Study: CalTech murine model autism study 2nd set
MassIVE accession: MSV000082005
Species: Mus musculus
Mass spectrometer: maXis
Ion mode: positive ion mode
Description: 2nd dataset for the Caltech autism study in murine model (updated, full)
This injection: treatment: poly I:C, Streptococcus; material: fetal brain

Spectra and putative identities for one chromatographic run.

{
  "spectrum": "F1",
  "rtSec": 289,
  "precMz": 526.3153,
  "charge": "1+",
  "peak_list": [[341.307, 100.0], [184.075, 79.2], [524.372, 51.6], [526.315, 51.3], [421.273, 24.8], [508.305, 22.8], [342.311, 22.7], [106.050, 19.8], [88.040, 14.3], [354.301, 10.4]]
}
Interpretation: [M+H]+ of LPS 18:0, C24H48NO9P. Estimated probability 0.92.
Peaks:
526.315: C24H49NO9P+ (precursor)
508.305: C24H47NO8P+ (H2O lost)
421.273: C21H42O6P+
354.301: C21H40NO3+
341.307: C21H41O3+
184.075: C5H15NO4P+
106.050: C3H8NO3+
88.040: C3H6NO2+

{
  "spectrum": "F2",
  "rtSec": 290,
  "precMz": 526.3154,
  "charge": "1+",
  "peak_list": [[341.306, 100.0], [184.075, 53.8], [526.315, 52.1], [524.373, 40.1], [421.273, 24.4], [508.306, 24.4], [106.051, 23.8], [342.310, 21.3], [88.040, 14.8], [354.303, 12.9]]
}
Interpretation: [M+H]+ of LPS 18:0, C24H48NO9P. Estimated probability 0.95.
Peaks:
526.315: C24H49NO9P+ (precursor)
508.306: C24H47NO8P+ (H2O lost)
421.273: C21H42O6P+
354.303: C21H40NO3+
341.306: C21H41O3+
184.075: C5H15NO4P+
106.051: C3H8NO3+
88.040: C3H6NO2+

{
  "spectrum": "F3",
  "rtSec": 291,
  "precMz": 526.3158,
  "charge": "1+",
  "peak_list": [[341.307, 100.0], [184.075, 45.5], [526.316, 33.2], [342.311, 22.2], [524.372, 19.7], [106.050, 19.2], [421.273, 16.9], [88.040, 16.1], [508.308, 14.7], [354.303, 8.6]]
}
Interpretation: [M+H]+ of LPS 18:0, C24H48NO9P. Estimated probability 0.92.
Peaks:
526.316: C24H49NO9P+ (precursor)
508.308: C24H47NO8P+ (H2O lost)
421.273: C21H42O6P+
354.303: C21H40NO3+
341.307: C21H41O3+
184.075: C5H15NO4P+
106.050: C3H8NO3+
88.040: C3H6NO2+

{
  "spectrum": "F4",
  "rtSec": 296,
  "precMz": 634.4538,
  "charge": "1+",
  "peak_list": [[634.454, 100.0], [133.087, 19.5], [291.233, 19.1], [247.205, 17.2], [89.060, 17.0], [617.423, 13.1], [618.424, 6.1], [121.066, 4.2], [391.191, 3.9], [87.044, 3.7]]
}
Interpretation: The ion is C33H64NO10+. Likely class: Phenol ethers. Estimated probability 1.00.
Peaks:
634.454: C33H64NO10+ (precursor)
291.233: C19H31O2+
247.205: C17H27O+
133.087: C6H13O3+
121.066: C8H9O+
89.060: C4H9O2+
87.044: C4H7O2+

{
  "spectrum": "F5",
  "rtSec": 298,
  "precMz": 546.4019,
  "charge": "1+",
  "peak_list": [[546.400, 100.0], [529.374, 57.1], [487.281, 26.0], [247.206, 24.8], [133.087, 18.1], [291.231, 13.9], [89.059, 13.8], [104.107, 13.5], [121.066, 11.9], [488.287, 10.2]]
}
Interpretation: The ion is C29H56NO8+. Estimated probability 0.98.
Peaks:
546.400: C29H56NO8+ (precursor)
529.374: C29H53O8+ (NH3 lost)
291.231: C19H31O2+
247.206: C17H27O+
121.066: C8H9O+

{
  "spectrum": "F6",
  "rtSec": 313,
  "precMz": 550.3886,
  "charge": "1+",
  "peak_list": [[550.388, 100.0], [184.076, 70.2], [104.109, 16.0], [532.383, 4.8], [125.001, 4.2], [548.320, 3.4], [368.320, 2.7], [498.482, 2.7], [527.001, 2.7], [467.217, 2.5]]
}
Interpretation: lysophosphatidylcholine; LPC 20:1; C28H56NO7P; [M+H]+. The chain is known only by its carbons and double bonds.
Peaks:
550.388: C28H57NO7P+ (precursor)
532.383: C28H55NO6P+ (H2O lost)
125.001: C2H6O4P+
104.109: C5H14NO+

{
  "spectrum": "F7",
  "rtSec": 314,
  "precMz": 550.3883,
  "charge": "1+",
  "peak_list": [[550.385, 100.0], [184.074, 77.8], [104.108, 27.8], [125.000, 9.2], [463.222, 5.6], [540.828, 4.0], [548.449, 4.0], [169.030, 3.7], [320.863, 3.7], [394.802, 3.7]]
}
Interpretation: Fragments are those of a lysophosphatidylcholine. Mass fits LPC 20:1, C28H56NO7P, as [M+H]+. The chain is known only by its carbons and double bonds.
Peaks:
550.385: C28H57NO7P+ (precursor)
184.074: C5H15NO4P+
125.000: C2H6O4P+
104.108: C5H14NO+

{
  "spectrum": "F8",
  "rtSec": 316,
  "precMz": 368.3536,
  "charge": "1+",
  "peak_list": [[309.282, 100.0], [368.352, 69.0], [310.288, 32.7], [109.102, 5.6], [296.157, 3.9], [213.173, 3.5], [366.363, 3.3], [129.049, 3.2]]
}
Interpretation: The ion is C23H46NO2+. Estimated probability 0.99.
Peaks:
368.352: C23H46NO2+ (precursor)
309.282: C20H37O2+ (C3H9N lost)
109.102: C8H13+

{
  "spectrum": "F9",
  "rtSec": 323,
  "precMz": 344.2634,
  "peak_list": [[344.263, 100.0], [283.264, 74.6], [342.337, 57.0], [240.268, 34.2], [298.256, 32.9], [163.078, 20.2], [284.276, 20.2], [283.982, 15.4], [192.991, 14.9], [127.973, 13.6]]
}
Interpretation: Unassigned.

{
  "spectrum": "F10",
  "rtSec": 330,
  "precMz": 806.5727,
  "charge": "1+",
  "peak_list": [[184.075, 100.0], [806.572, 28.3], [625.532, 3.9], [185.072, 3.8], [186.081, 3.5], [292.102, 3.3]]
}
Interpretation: Level 3: PC 38:6 | C46H80NO8P | [M+H]+. Sum composition; the individual chains are not resolved.
Peaks:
806.572: C46H81NO8P+ (precursor)
184.075: C5H15NO4P+

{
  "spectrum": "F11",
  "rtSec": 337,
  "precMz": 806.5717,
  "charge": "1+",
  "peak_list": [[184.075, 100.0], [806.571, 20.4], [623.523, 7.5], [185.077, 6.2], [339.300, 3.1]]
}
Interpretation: phosphatidylcholine; PC 38:6; C46H80NO8P; [M+H]+.
Peaks:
806.571: C46H81NO8P+ (precursor)
184.075: C5H15NO4P+

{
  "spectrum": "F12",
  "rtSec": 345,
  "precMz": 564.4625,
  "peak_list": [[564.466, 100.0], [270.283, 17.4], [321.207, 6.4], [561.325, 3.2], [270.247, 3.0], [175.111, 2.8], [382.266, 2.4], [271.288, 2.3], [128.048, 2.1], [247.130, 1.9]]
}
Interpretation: No annotation.

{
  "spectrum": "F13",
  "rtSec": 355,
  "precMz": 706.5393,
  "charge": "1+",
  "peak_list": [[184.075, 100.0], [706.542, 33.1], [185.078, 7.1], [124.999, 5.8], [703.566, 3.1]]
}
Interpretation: Fragments are those of a phosphatidylcholine. Mass fits PC 30:0, C38H76NO8P, as [M+H]+. Only the total of carbons and double bonds is known.
Peaks:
706.542: C38H77NO8P+ (precursor)
184.075: C5H15NO4P+
124.999: C2H6O4P+

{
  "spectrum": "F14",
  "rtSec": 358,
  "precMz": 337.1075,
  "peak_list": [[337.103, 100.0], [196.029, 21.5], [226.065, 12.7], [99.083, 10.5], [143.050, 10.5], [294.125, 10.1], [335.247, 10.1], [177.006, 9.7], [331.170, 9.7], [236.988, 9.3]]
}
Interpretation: No annotation.

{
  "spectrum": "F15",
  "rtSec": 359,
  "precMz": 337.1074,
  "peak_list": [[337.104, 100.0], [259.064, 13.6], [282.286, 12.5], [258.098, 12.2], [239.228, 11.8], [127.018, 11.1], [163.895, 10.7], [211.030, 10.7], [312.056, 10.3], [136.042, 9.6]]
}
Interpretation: Unassigned.

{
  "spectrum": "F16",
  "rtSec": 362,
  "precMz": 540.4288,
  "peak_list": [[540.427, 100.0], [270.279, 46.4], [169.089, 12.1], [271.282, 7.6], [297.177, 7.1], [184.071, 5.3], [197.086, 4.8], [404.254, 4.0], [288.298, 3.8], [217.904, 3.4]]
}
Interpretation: Unknown.

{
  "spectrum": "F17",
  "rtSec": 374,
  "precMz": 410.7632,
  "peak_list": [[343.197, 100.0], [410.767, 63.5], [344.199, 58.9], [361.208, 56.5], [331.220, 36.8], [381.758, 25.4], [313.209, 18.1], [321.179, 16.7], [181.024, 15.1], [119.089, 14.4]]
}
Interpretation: Not annotated.

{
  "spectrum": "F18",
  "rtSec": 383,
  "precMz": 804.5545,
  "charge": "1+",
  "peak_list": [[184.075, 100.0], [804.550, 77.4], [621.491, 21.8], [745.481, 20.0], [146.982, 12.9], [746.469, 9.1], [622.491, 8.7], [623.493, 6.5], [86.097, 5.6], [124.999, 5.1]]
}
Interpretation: The ion is C44H80NNaO8P+. Likely class: Glycerophospholipids. Estimated probability 0.98.
Peaks:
804.550: C44H80NNaO8P+ (precursor)
745.481: C41H71NaO8P+ (C3H9N lost)
146.982: C2H5NaO4P+
86.097: C5H12N+

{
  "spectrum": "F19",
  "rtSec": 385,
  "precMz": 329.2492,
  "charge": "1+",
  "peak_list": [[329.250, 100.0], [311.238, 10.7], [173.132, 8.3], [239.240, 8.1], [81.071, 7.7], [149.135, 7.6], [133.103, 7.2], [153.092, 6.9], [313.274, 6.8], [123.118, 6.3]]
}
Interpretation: Tentative composition C22H33O2+. Estimated probability 0.86.
Peaks:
329.250: C22H33O2+ (precursor)
311.238: C22H31O+ (H2O lost)
173.132: C13H17+
153.092: C9H13O2+
149.135: C11H17+
133.103: C10H13+
123.118: C9H15+
81.071: C6H9+

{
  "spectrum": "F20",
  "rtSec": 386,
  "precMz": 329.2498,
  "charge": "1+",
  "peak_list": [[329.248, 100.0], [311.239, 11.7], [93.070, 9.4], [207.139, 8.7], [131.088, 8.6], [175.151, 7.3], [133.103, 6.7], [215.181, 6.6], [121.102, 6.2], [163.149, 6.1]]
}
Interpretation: C22H32O2, [M+H]+: FA 22:6 or an isomer (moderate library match). The chain is known only by its carbons and double bonds. Belongs to fatty acid.
Peaks:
329.248: C22H33O2+ (precursor)
311.239: C22H31O+ (H2O lost)
215.181: C16H23+
207.139: C13H19O2+
175.151: C13H19+
163.149: C12H19+
133.103: C10H13+
131.088: C10H11+
121.102: C9H13+
93.070: C7H9+
